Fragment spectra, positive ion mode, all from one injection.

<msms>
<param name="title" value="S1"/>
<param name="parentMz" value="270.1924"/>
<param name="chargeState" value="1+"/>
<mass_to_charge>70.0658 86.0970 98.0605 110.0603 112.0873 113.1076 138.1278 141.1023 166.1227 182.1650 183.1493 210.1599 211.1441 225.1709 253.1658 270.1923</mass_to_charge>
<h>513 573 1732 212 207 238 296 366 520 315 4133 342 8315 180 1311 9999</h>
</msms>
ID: C12H24N5O2+; most likely C12H23N5O2 as [M+H]+. No structure assigned. Likely class: Carboxylic acids and derivatives. (p = 0.99). Eluted at 7.3 min.
Structure candidates for C12H23N5O2 [M+H]+, most likely first: cyclo(L-Leu-Arg), CC(C)CC1NC(=O)C(CCCNC(=N)N)NC1=O, p=0.44 | CCC(C)C1NC(=O)C(CCCNC(=N)N)NC1=O (in silico), p=0.07 | not listed, p=0.49
Peak formulas, by exact mass: 70.0658: C4H8N+ | 86.0970: C5H12N+ (C7H12N4O2 lost) | 98.0605: C5H8NO+ (C7H16N4O lost) | 141.1023: C7H13N2O+ (C5H11N3O lost) | 166.1227: C10H16NO+ (C2H8N4O lost) | 183.1493: C10H19N2O+ (C2H5N3O lost) | 210.1599: C11H20N3O+ (CH4N2O lost) | 211.1441: C11H19N2O2+ (CH5N3 lost) | 253.1658: C12H21N4O2+ (NH3 lost) | 270.1923: C12H24N5O2+ precursor

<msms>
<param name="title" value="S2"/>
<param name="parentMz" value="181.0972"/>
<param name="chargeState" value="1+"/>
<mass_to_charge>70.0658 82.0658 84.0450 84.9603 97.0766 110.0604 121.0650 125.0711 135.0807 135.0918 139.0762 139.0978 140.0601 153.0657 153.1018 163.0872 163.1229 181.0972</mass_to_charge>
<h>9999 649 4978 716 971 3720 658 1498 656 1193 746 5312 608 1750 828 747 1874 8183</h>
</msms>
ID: Composition C9H13N2O2+; not identified further. (p = 0.99). Eluted at 7.3 min.
Peak formulas, by exact mass: 70.0658: C4H8N+ (C5H5NO2 lost) | 82.0658: C5H8N+ (C4H5NO2 lost) | 84.0450: C4H6NO+ (C5H7NO lost) | 97.0766: C5H9N2+ (C4H4O2 lost) | 110.0604: C6H8NO+ (C3H5NO lost) | 121.0650: C8H9O+ (CH4N2O lost) | 125.0711: C6H9N2O+ (C3H4O lost) | 135.0918: C8H11N2+ (CH2O2 lost) | 139.0762: C8H11O2+ (CH2N2 lost) | 153.0657: C7H9N2O2+ (C2H4 lost) | 153.1018: C8H13N2O+ (CO lost) | 163.0872: C9H11N2O+ (H2O lost) | 181.0972: C9H13N2O2+ precursor

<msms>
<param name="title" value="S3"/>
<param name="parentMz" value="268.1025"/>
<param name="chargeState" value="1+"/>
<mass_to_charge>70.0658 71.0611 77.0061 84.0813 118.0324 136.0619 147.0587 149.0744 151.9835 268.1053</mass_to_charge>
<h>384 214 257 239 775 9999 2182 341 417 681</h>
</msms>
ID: Not annotated. Eluted at 7.3 min.

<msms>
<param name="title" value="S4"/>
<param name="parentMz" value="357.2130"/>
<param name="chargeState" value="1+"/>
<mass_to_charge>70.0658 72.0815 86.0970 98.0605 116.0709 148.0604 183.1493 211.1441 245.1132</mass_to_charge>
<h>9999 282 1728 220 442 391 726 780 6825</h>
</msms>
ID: C16H29N4O5+; most likely C16H28N4O5 as [M+H]+. No structure assigned. (p = 0.98). Eluted at 7.4 min.
Peak formulas, by exact mass: 70.0658: C4H8N+ | 86.0970: C5H12N+ | 116.0709: C5H10NO2+ | 183.1493: C10H19N2O+ (C6H10N2O4 lost) | 211.1441: C11H19N2O2+ (C5H10N2O3 lost) | 245.1132: C10H17N2O5+ (C6H12N2 lost)

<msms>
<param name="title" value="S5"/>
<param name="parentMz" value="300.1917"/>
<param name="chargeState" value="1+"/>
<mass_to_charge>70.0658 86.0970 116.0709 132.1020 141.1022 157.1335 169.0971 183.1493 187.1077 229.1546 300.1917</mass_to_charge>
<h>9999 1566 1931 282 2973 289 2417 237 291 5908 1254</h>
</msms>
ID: C14H26N3O4+; most likely C14H25N3O4 as [M+H]+. No structure assigned. (p = 1.00). Eluted at 7.4 min.
Structure candidates for C14H25N3O4 [M+H]+, most likely first: Ala-Pro-Ile, CCC(C)C(NC(=O)C1CCCN1C(=O)C(C)N)C(=O)O, p=0.48 | Ala-Pro-Leu, CC(C)CC(NC(=O)C1CCCN1C(=O)C(C)N)C(=O)O, p=0.12 | not listed, p=0.40
Peak formulas, by exact mass: 70.0658: C4H8N+ | 86.0970: C5H12N+ | 116.0709: C5H10NO2+ (C9H16N2O2 lost) | 141.1022: C7H13N2O+ (C7H13NO3 lost) | 169.0971: C8H13N2O2+ (C6H13NO2 lost) | 229.1546: C11H21N2O3+ (C3H5NO lost) | 300.1917: C14H26N3O4+ precursor

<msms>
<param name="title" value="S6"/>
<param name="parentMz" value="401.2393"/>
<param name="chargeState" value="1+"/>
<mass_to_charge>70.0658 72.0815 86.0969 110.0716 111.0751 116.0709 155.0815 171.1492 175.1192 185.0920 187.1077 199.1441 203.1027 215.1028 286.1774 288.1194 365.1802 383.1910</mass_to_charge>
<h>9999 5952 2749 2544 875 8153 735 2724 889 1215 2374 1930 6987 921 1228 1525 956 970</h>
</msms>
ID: C18H33N4O6+; most likely C18H32N4O6 as [M+H]+. No structure assigned. (p = 1.00). Eluted at 7.4 min.
Structure candidates for C18H32N4O6 [M+H]+, most likely first: CC(C)C(N)C(=O)NC(C(=O)NC(CO)C(=O)N1CCCC1C(=O)O)C(C)C (in silico), p=0.19 | not listed, p=0.81
Peak formulas, by exact mass: 70.0658: C4H8N+ | 72.0815: C4H10N+ | 86.0969: C5H12N+ | 110.0716: C5H8N3+ | 116.0709: C5H10NO2+ | 155.0815: C7H11N2O2+ | 171.1492: C9H19N2O+ | 175.1192: C6H15N4O2+ | 185.0920: C8H13N2O3+ | 187.1077: C8H15N2O3+ | 199.1441: C10H19N2O2+ | 203.1027: C8H15N2O4+ (C10H18N2O2 lost) | 215.1028: C9H15N2O4+ (C9H18N2O2 lost) | 286.1774: C13H24N3O4+ (C5H9NO2 lost) | 288.1194: C11H18N3O6+ (C7H15N lost)

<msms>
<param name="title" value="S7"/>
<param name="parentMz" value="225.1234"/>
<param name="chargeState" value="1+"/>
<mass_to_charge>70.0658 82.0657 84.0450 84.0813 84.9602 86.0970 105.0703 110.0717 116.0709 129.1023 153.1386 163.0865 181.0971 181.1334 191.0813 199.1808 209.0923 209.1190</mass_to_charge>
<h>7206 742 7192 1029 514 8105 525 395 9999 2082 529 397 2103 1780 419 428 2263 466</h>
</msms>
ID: Composition C11H17N2O3+; not identified further. Likely class: Carboxylic acids and derivatives. (p = 1.00). Eluted at 7.4 min.
Peak formulas, by exact mass: 70.0658: C4H8N+ (C7H9NO3 lost) | 82.0657: C5H8N+ (C6H9NO3 lost) | 84.0450: C4H6NO+ (C7H11NO2 lost) | 84.0813: C5H10N+ (C6H7NO3 lost) | 86.0970: C5H12N+ (C6H5NO3 lost) | 105.0703: C8H9+ (C3H8N2O3 lost) | 116.0709: C5H10NO2+ (C6H7NO lost) | 129.1023: C6H13N2O+ (C5H4O2 lost) | 153.1386: C9H17N2+ (C2O3 lost) | 181.0971: C9H13N2O2+ (C2H4O lost) | 181.1334: C10H17N2O+ (CO2 lost) | 191.0813: C10H11N2O2+ (CH6O lost) | 209.0923: C10H13N2O3+ (CH4 lost)

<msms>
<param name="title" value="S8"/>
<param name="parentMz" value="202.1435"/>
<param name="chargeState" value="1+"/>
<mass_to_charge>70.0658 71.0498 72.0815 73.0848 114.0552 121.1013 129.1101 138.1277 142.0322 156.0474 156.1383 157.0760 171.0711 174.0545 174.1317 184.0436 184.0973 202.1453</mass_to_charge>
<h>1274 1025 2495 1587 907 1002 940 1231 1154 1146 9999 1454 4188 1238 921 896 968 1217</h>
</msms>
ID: Composition C10H20NO3+; not identified further. Likely class: Carboxylic acids and derivatives. (p = 0.93). Eluted at 7.5 min.
Peak formulas, by exact mass: 70.0658: C4H8N+ (C6H12O3 lost) | 71.0498: C4H7O+ (C6H13NO2 lost) | 72.0815: C4H10N+ (C6H10O3 lost) | 114.0552: C5H8NO2+ (C5H12O lost) | 121.1013: C9H13+ (CH7NO3 lost) | 138.1277: C9H16N+ (CH2O2 + H2O lost) | 156.1383: C9H18NO+ (CH2O2 lost) | 202.1453: C10H20NO3+ precursor

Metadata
Source: Streptomyces sp. 11-1-2
Instrument: Q Exactive
Preparation in this study: Agar plate cultures extracted with ethyl acetate, dried, redissolved in methanol; Vanquish UHPLC, C18 column, water/acetonitrile with formic acid gradient, Q Exactive Orbitrap, mixed polarity mode.
This injection: strain: 11-1-2; time: 14 days; material: agar culture ethyl acetate extract; medium: yeast extract-malt extract-starch agar; genotype: wild type
Dataset: Metabolomics of plant pathogen Streptomyces sp. 11-1-2
